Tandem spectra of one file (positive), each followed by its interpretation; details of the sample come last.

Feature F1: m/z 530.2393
118.086	999	C5H12NO2+
230.139	976	C11H20NO4+
113.060	521	C6H9O2+
269.081	362	C16H13O4+
95.050	260	C6H7O+
100.076	55	C5H10NO+
101.060	53	C5H9O2+
91.055	50	C7H7+
241.086	38
83.050	29
Annotation: Ion formula C28H36NO9+; adduct and structure open. Likely class: Flavonoids. Confidence 0.95. It comes off at 5.7 min.

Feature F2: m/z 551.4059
497.374	999	C31H49N2O3+
161.128	449	C7H17N2O2+
84.081	340
515.384	319	C31H51N2O4+
337.252	251
455.363	208
551.405	172	precursor
533.395	157	C31H53N2O5+
102.092	156
319.242	116
Annotation: Level 3: related to the [M+H]+ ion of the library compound, CC(CCC(=O)OCC(C)(C)N)C1CCC2C3C(O)CC4CC(O)CCC4(C)C3CC(O)C12C, with +C3H5NO (+71.0371 Da). That gives C31H54N2O6 ([M+H]+). The scaffold is a hypothesis. It comes off at 5.7 min.

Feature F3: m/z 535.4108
481.379	999	C31H49N2O2+
145.133	797	C7H17N2O+
499.389	326	C31H51N2O3+
337.252	240
128.107	223	C7H14NO+
86.097	206
517.399	145	C31H53N2O4+
535.411	122	precursor
227.176	116	C12H23N2O2+
319.242	115
Annotation: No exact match. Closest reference: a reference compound, CC(C)CNC(=O)CCC(C)C1CCC2C3C(O)CC4CC(O)CCC4(C)C3CC(O)C12C ([M+H]+ 464.3734), shifted by +71.0371 (+C3H5NO). So [M+H]+ of C31H54N2O5. The link is tentative. It comes off at 5.7 min.

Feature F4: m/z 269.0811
269.081	999	precursor
91.055	369	C7H7+
241.086	180	C15H13O3+
228.142	155
165.018	112	C8H5O4+
209.117	82
223.075	56	C15H11O2+
153.018	46	C7H5O4+
227.139	42
90.977	41
Annotation: Ion formula C16H13O4+; adduct and structure open. Confidence 1.00. It comes off at 5.7 min.

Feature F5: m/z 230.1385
118.086	999	C5H12NO2+
113.060	492	C6H9O2+
230.138	408	precursor
95.050	280	C6H7O+
101.060	73	C5H9O2+
100.076	61	C5H10NO+
83.050	37
165.963	31
121.973	18
85.065	16
Annotation: Ion formula C11H20NO4+; adduct and structure open. Confidence 1.00. It comes off at 5.7 min.

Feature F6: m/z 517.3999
517.401	999	precursor
145.134	744	C7H17N2O+
118.087	320	C5H12NO2+
499.388	238	C31H51N2O3+
128.107	232	C7H14NO+
230.138	198	C11H20NO4+
86.097	164	C5H12N+
231.142	160
113.060	153	C6H9O2+
481.372	135
Annotation: Ion formula C31H53N2O4+; adduct and structure open. Likely class: Steroids and steroid derivatives. Confidence 1.00. It comes off at 5.8 min.

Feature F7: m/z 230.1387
118.086	999	C5H12NO2+
113.060	513	C6H9O2+
230.138	419	precursor
95.050	302	C6H7O+
100.076	69	C5H10NO+
101.060	68	C5H9O2+
198.091	61
83.050	50	C5H7O+
165.962	35
121.973	29
Annotation: Ion formula C11H20NO4+; adduct and structure open. Confidence 1.00. It comes off at 5.8 min.

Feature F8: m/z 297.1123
297.112	999	precursor
91.055	683	C7H7+
269.117	197	C17H17O3+
237.091	158	C16H13O2+
209.096	157	C15H13O+
181.049	76	C9H9O4+
236.083	57
115.054	49	C9H7+
191.070	47	C11H11O3+
238.099	36
Annotation: Ion formula C18H17O4+; adduct and structure open. Confidence 1.00. It comes off at 5.8 min.

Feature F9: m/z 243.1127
187.123	999	C12H15N2+
215.118	769	C13H15N2O+
160.112	334	C11H14N+
170.096	158	C12H12N+
243.113	135	precursor
91.055	54	C7H7+
201.124	47
197.107	43	C13H13N2+
158.961	40
128.951	27
Annotation: Ion formula C14H15N2O2+; adduct and structure open. Confidence 0.99. It comes off at 5.8 min.

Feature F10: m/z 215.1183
187.123	999	C12H15N2+
215.118	743	precursor
94.029	630	C5H4NO+
160.112	442	C11H14N+
170.096	182	C12H12N+
150.942	135
91.055	114	C7H7+
149.941	101
174.176	98
95.086	86	C7H11+
Annotation: Ion formula C13H15N2O+; adduct and structure open. Confidence 0.99. It comes off at 5.9 min.
Structure candidates for C13H16N2O2 [M+H-H2O]+, most likely first: Aminoglutethimide, CCC1(c2ccc(N)cc2)CCC(=O)NC1=O 15%; other 85%

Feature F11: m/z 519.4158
483.395	999	C31H51N2O2+
145.134	778	C7H17N2O+
501.404	247	C31H53N2O3+
128.107	226
86.097	175
519.410	124	precursor
339.268	107
321.257	80
227.176	56	C12H23N2O2+
215.179	29	C16H23+
Annotation: Level 3: related to the [M+H]+ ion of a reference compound, CC(CCC(=O)N1CCNCC1)C1CCC2C3CCC4CC(O)CCC4(C)C3CC(O)C12C, with +C3H6O (+58.0419 Da). Ion C31H55N2O4+, neutral C31H54N2O4. The link is tentative. It comes off at 5.9 min.

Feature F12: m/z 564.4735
483.394	999	C31H51N2O2+
145.133	618	C7H17N2O+
501.404	353	C31H53N2O3+
519.413	268	C31H55N2O4+
128.107	159	C7H14NO+
86.097	128	C5H12N+
339.268	83
321.257	71
227.176	47	C12H23N2O2+
215.180	22
Annotation: Ion formula C33H62N3O4+; adduct and structure open. Confidence 0.91. It comes off at 5.9 min.

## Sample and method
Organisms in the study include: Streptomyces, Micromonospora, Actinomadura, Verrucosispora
Mass spectrometer: Q Exactive
Material: bacterial culture crude extract
Time: 7 days
Strain: PTE-028
Medium: medium A1
Extract: ethyl acetate
Method: Q Exactive, C18, positive mode
Dataset: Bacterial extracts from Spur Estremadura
